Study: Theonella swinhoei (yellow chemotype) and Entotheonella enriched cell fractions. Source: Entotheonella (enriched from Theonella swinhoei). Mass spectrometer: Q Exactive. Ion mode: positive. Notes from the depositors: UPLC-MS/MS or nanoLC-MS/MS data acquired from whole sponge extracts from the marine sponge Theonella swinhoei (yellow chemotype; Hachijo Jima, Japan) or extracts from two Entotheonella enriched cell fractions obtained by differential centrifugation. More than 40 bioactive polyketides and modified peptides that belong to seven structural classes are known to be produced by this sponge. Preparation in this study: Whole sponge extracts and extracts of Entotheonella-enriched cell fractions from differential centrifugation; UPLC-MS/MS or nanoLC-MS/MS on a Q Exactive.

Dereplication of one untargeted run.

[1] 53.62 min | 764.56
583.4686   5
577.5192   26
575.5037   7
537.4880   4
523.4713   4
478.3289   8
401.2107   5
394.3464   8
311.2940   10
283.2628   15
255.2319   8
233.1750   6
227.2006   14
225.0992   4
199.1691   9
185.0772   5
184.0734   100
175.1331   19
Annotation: ether phosphatidylcholine; PC O-36:6; C44H78NO7P; [M+H]+.
Fragment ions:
  184.0734 = C5H15NO4P+
  199.1691 = C12H23O2+
  227.2006 = C14H27O2+
  233.1750 = C12H25O4+
  394.3464 = C21H49NO3P+
  401.2107 = C20H34O6P+
  537.4880 = C34H65O4+
  575.5037 = C37H67O4+

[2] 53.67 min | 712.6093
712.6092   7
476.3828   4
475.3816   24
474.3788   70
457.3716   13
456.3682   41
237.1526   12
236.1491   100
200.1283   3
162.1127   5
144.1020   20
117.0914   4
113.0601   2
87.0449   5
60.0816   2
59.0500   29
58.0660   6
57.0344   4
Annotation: Level 3: DGTS 32:0 | C42H81NO7 | [M+H]+. Only the total of carbons and double bonds is known.
Fragment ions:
  58.0660 = C3H8N+
  59.0500 = C3H7O+
  87.0449 = C4H7O2+
  117.0914 = C6H13O2+
  144.1020 = C7H14NO2+
  162.1127 = C7H16NO3+
  712.6092 = C42H82NO7+ (precursor)

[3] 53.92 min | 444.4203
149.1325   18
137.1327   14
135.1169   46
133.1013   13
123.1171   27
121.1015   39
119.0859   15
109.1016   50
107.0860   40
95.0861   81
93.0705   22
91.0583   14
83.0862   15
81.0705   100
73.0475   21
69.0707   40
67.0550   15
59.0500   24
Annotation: Level 3: C30H50O | [M+NH4]+ | 3-Epilupeol or isomer | C=C(C)C1CCC2(C)CCC3(C)C(CCC4C5(C)CCC(O)C(C)(C)C5CCC43C)C12. Belongs to Lipids and lipid-like molecules > Prenol lipids.
Fragment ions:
  59.0500 = C3H7O+
  67.0550 = C5H7+
  69.0707 = C5H9+
  81.0705 = C6H9+
  83.0862 = C6H11+
  93.0705 = C7H9+
  95.0861 = C7H11+
  107.0860 = C8H11+
  109.1016 = C8H13+
  119.0859 = C9H11+
  121.1015 = C9H13+
  123.1171 = C9H15+
  135.1169 = C10H15+
  149.1325 = C11H17+

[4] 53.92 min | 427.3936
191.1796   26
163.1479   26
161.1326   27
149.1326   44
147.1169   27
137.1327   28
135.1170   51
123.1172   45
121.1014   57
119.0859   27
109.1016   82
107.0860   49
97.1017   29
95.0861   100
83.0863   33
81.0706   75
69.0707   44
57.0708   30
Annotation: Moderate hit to lanosterol, CC(C)=CCCC(C)C1CCC2(C)C3=C(CCC12C)C1(C)CCC(O)C(C)(C)C1CC3; C30H50O as [M+H]+. The formula is firmer than the structure. Belongs to Lipids and lipid-like molecules / Prenol lipids.
Fragment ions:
  69.0707 = C5H9+
  81.0706 = C6H9+
  95.0861 = C7H11+
  107.0860 = C8H11+
  109.1016 = C8H13+
  121.1014 = C9H13+
  123.1172 = C9H15+
  135.1170 = C10H15+
  137.1327 = C10H17+
  147.1169 = C11H15+
  149.1326 = C11H17+
  161.1326 = C12H17+
  191.1796 = C14H23+

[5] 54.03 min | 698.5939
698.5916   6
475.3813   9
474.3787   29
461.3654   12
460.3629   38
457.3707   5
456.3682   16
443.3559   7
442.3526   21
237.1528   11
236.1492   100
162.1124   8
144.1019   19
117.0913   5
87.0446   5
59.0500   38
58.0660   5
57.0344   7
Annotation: Level 3: DGTS 31:0 | C41H79NO7 | [M+H]+. Only the total of carbons and double bonds is known.
Fragment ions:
  57.0344 = C3H5O+
  58.0660 = C3H8N+
  59.0500 = C3H7O+
  87.0446 = C4H7O2+
  117.0913 = C6H13O2+
  144.1019 = C7H14NO2+
  162.1124 = C7H16NO3+
  698.5916 = C41H80NO7+ (precursor)

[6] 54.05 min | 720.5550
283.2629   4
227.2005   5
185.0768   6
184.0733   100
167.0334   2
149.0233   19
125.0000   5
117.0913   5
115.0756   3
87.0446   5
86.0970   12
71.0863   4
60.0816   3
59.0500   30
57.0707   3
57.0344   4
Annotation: Level 3: PC 31:0 | C39H78NO8P | [M+H]+.
Fragment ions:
  57.0344 = C3H5O+
  59.0500 = C3H7O+
  86.0970 = C5H12N+
  87.0446 = C4H7O2+
  117.0913 = C6H13O2+
  125.0000 = C2H6O4P+
  184.0733 = C5H15NO4P+

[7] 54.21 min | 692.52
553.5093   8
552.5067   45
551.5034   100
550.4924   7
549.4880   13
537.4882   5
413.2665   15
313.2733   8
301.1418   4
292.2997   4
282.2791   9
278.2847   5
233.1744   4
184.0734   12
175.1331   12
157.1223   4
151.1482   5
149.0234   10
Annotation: Formula only (level 4): ion C37H75NO8P+; adduct uncertain.
Fragment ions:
  151.1482 = C11H19+
  157.1223 = C9H17O2+
  184.0734 = C5H15NO4P+
  278.2847 = C19H36N+
  537.4882 = C34H65O4+

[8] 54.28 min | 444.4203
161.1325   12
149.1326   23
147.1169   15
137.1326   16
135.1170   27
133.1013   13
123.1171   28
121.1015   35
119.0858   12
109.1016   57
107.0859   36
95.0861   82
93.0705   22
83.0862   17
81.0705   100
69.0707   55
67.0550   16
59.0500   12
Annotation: Tentative: 3-Epilupeol (C30H50O, [M+NH4]+), C=C(C)C1CCC2(C)CCC3(C)C(CCC4C5(C)CCC(O)C(C)(C)C5CCC43C)C12, or a close isomer. Belongs to Lipids and lipid-like molecules > Prenol lipids.
Fragment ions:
  59.0500 = C3H7O+
  67.0550 = C5H7+
  69.0707 = C5H9+
  81.0705 = C6H9+
  83.0862 = C6H11+
  93.0705 = C7H9+
  95.0861 = C7H11+
  107.0859 = C8H11+
  109.1016 = C8H13+
  119.0858 = C9H11+
  121.1015 = C9H13+
  123.1171 = C9H15+
  135.1170 = C10H15+
  147.1169 = C11H15+
  149.1326 = C11H17+
  161.1325 = C12H17+

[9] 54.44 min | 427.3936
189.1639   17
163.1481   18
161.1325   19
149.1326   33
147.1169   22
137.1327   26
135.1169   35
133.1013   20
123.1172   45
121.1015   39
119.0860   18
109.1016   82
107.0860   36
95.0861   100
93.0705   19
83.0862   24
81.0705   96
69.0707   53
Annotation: [M+H]+ of C30H50O. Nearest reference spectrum lanosterol, CC(CCC=C(C)C)C1CCC2(C)C3=C(CCC12C)C1(C)CCC(O)C(C)(C)C1CC3; the fit is partial, so an isomer is as likely. Belongs to Lipids and lipid-like molecules > Prenol lipids.
Fragment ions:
  69.0707 = C5H9+
  81.0705 = C6H9+
  93.0705 = C7H9+
  95.0861 = C7H11+
  107.0860 = C8H11+
  109.1016 = C8H13+
  119.0860 = C9H11+
  121.1015 = C9H13+
  123.1172 = C9H15+
  135.1169 = C10H15+
  147.1169 = C11H15+
  149.1326 = C11H17+
  161.1325 = C12H17+

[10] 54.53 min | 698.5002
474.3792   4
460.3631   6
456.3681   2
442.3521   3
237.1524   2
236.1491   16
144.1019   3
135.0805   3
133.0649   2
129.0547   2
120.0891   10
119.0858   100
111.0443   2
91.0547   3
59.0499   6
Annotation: DGTS or DGTA betaine lipid; DGTS 32:7; C42H67NO7; [M+H]+. Only the total of carbons and double bonds is known.
Fragment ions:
  59.0499 = C3H7O+
  119.0858 = C9H11+
  474.3792 = C26H52NO6+

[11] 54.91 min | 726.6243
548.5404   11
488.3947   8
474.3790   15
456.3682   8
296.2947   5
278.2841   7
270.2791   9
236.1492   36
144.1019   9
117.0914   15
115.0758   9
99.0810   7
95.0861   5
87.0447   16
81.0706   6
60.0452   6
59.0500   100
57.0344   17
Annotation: Fragments are those of a DGTS or DGTA betaine lipid. Mass fits DGTS 33:0, C43H83NO7, as [M+H]+. Sum composition; the individual chains are not resolved.
Fragment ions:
  57.0344 = C3H5O+
  59.0500 = C3H7O+
  60.0452 = C2H6NO+
  81.0706 = C6H9+
  87.0447 = C4H7O2+
  95.0861 = C7H11+
  99.0810 = C6H11O+
  115.0758 = C6H11O2+
  117.0914 = C6H13O2+
  144.1019 = C7H14NO2+
  548.5404 = C36H70NO2+

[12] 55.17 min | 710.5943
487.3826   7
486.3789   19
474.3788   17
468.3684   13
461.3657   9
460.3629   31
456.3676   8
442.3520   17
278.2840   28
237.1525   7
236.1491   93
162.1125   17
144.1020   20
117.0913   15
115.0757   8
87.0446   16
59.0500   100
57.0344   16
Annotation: Level 3: DGTS 32:1 | C42H79NO7 | [M+H]+.
Fragment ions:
  57.0344 = C3H5O+
  59.0500 = C3H7O+
  87.0446 = C4H7O2+
  115.0757 = C6H11O2+
  117.0913 = C6H13O2+
  144.1020 = C7H14NO2+
  162.1125 = C7H16NO3+

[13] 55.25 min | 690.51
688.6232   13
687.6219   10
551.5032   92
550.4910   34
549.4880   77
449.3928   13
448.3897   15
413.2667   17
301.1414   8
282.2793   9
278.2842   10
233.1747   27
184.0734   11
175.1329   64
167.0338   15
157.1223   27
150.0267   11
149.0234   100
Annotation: The ion is best explained as C37H73NO8P+.
Fragment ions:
  157.1223 = C9H17O2+
  167.0338 = C8H7O4+
  184.0734 = C5H15NO4P+
  282.2793 = C18H36NO+
  301.1414 = C11H26O7P+
  413.2667 = C19H42O7P+
  549.4880 = C35H65O4+

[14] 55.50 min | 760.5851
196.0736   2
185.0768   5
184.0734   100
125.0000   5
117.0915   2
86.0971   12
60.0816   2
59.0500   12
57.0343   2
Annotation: PC 34:1, C42H82NO8P, [M+H]+; phosphatidylcholine by its class-specific fragments. Only the total of carbons and double bonds is known.
Fragment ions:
  59.0500 = C3H7O+
  86.0971 = C5H12N+
  125.0000 = C2H6O4P+
  184.0734 = C5H15NO4P+

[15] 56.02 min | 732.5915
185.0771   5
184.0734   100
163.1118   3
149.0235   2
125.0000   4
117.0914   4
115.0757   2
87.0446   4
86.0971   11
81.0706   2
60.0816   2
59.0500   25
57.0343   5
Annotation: [M+H]+ of PC O-33:1, C41H82NO7P (rule-based lipid annotation).
Fragment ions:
  57.0343 = C3H5O+
  59.0500 = C3H7O+
  86.0971 = C5H12N+
  125.0000 = C2H6O4P+
  184.0734 = C5H15NO4P+

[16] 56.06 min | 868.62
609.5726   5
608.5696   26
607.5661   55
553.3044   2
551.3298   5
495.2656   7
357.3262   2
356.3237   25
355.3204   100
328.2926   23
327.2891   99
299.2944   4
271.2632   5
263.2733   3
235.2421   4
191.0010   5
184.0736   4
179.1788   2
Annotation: Lipid: SQDG 17:0_19:0 (C45H86O12S, [M+NH4]+). The spectrum gives chain length, not branching or attachment site.
Fragment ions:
  191.0010 = C6H7O5S+
  235.2421 = C17H31+
  495.2656 = C23H43O9S+

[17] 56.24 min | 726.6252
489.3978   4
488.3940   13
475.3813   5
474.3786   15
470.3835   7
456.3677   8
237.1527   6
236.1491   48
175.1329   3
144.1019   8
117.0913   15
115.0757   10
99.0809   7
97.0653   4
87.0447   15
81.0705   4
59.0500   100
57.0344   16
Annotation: Level 3: DGTS 33:0 | C43H83NO7 | [M+H]+.
Fragment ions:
  57.0344 = C3H5O+
  59.0500 = C3H7O+
  87.0447 = C4H7O2+
  97.0653 = C6H9O+
  99.0809 = C6H11O+
  115.0757 = C6H11O2+
  117.0913 = C6H13O2+
  144.1019 = C7H14NO2+

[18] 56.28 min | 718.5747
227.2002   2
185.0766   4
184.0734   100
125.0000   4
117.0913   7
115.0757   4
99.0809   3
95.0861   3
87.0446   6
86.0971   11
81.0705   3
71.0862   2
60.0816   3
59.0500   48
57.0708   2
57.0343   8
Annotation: [M+H]+ of PC O-32:1, C40H80NO7P (rule-based lipid annotation). Only the total of carbons and double bonds is known.
Fragment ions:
  57.0343 = C3H5O+
  59.0500 = C3H7O+
  86.0971 = C5H12N+
  87.0446 = C4H7O2+
  115.0757 = C6H11O2+
  117.0913 = C6H13O2+
  125.0000 = C2H6O4P+
  184.0734 = C5H15NO4P+

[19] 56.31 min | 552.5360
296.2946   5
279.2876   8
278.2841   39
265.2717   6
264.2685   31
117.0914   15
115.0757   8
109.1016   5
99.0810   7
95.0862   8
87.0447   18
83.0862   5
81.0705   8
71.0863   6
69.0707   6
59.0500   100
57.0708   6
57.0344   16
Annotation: ceramide; Cer 35:1;O2; C35H69NO3; [M+H]+. Only the total of carbons and double bonds is known.
Fragment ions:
  57.0344 = C3H5O+
  57.0708 = C4H9+
  59.0500 = C3H7O+
  69.0707 = C5H9+
  71.0863 = C5H11+
  81.0705 = C6H9+
  83.0862 = C6H11+
  87.0447 = C4H7O2+
  95.0862 = C7H11+
  99.0810 = C6H11O+
  109.1016 = C8H13+
  115.0757 = C6H11O2+
  117.0914 = C6H13O2+

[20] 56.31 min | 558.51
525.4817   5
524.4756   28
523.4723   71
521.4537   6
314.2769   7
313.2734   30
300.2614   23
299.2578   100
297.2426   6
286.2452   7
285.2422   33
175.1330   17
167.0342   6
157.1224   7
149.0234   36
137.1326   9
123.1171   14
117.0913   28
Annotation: Fragments are those of a diacylglycerol. Mass fits DG 15:0_15:0, C33H64O5, as [M+NH4]+. Branching and the place of the chain on the backbone are not determined.
Fragment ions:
  117.0913 = C6H13O2+
  123.1171 = C9H15+
  137.1326 = C10H17+
  157.1224 = C9H17O2+
  297.2426 = C18H33O3+

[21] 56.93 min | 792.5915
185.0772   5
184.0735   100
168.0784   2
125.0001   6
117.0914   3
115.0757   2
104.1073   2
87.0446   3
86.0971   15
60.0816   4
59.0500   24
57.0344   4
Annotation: [M+H]+ of PC O-38:6, C46H82NO7P (rule-based lipid annotation).
Fragment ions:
  59.0500 = C3H7O+
  86.0971 = C5H12N+
  125.0001 = C2H6O4P+
  184.0735 = C5H15NO4P+

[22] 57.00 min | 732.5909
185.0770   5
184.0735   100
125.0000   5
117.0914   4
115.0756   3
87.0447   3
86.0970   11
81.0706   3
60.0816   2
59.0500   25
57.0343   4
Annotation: ether phosphatidylcholine; PC O-33:1; C41H82NO7P; [M+H]+. Sum composition; the individual chains are not resolved.
Fragment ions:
  57.0343 = C3H5O+
  59.0500 = C3H7O+
  86.0970 = C5H12N+
  125.0000 = C2H6O4P+
  184.0735 = C5H15NO4P+

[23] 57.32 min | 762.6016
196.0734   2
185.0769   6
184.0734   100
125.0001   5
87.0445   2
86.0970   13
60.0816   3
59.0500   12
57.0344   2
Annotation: PC 34:0, C42H84NO8P, [M+H]+; phosphatidylcholine by its class-specific fragments.
Fragment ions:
  59.0500 = C3H7O+
  86.0970 = C5H12N+
  125.0001 = C2H6O4P+
  184.0734 = C5H15NO4P+

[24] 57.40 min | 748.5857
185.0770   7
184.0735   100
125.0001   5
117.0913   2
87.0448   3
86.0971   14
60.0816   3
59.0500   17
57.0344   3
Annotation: Lipid: PC 33:0 (C41H82NO8P, [M+H]+).
Fragment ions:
  59.0500 = C3H7O+
  86.0971 = C5H12N+
  125.0001 = C2H6O4P+
  184.0735 = C5H15NO4P+

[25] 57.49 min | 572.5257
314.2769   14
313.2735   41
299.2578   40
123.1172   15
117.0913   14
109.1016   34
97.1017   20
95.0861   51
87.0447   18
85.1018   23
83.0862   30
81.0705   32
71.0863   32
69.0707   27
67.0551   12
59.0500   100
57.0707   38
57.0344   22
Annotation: Lipid: DG 15:0_16:0 (C34H66O5, [M+NH4]+). Branching and the place of the chain on the backbone are not determined.
Fragment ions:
  57.0344 = C3H5O+
  57.0707 = C4H9+
  59.0500 = C3H7O+
  67.0551 = C5H7+
  69.0707 = C5H9+
  71.0863 = C5H11+
  81.0705 = C6H9+
  83.0862 = C6H11+
  85.1018 = C6H13+
  87.0447 = C4H7O2+
  95.0861 = C7H11+
  97.1017 = C7H13+
  109.1016 = C8H13+
  117.0913 = C6H13O2+
  123.1172 = C9H15+

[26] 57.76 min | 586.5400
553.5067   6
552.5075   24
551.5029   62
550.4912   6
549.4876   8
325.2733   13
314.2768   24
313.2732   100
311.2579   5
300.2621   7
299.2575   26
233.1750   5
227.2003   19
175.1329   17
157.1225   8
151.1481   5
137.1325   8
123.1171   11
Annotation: [M+NH4]+ of DG 16:0_16:0, C35H68O5 (rule-based lipid annotation).
Fragment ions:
  123.1171 = C9H15+
  137.1325 = C10H17+
  151.1481 = C11H19+
  157.1225 = C9H17O2+
  233.1750 = C12H25O4+

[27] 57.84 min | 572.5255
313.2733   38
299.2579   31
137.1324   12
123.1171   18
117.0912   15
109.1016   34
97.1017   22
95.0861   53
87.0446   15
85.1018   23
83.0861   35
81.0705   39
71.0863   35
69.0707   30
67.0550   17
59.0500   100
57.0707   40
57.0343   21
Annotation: [M+NH4]+ of DG 15:0_16:0, C34H66O5 (rule-based lipid annotation).
Fragment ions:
  57.0343 = C3H5O+
  57.0707 = C4H9+
  59.0500 = C3H7O+
  67.0550 = C5H7+
  69.0707 = C5H9+
  71.0863 = C5H11+
  81.0705 = C6H9+
  83.0861 = C6H11+
  85.1018 = C6H13+
  87.0446 = C4H7O2+
  95.0861 = C7H11+
  97.1017 = C7H13+
  109.1016 = C8H13+
  117.0912 = C6H13O2+
  123.1171 = C9H15+
  137.1324 = C10H17+

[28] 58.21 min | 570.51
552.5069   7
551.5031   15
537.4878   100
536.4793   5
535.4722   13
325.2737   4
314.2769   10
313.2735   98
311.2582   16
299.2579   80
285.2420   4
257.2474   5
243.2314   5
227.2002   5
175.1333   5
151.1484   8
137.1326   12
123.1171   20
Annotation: DG 31:1, C34H64O5, [M+NH4]+; diacylglycerol by its class-specific fragments.
Fragment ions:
  123.1171 = C9H15+
  137.1326 = C10H17+
  151.1484 = C11H19+
  311.2582 = C19H35O3+

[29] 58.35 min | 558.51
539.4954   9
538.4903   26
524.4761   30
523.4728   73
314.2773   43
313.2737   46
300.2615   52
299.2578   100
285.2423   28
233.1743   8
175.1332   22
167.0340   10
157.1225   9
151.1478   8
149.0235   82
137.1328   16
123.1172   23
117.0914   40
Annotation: Fragments are those of a diacylglycerol. Mass fits DG 30:0, C33H64O5, as [M+NH4]+. Only the total of carbons and double bonds is known.
Fragment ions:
  117.0914 = C6H13O2+
  123.1172 = C9H15+
  137.1328 = C10H17+
  157.1225 = C9H17O2+
  523.4728 = C33H63O4+ loss of H2O + NH3
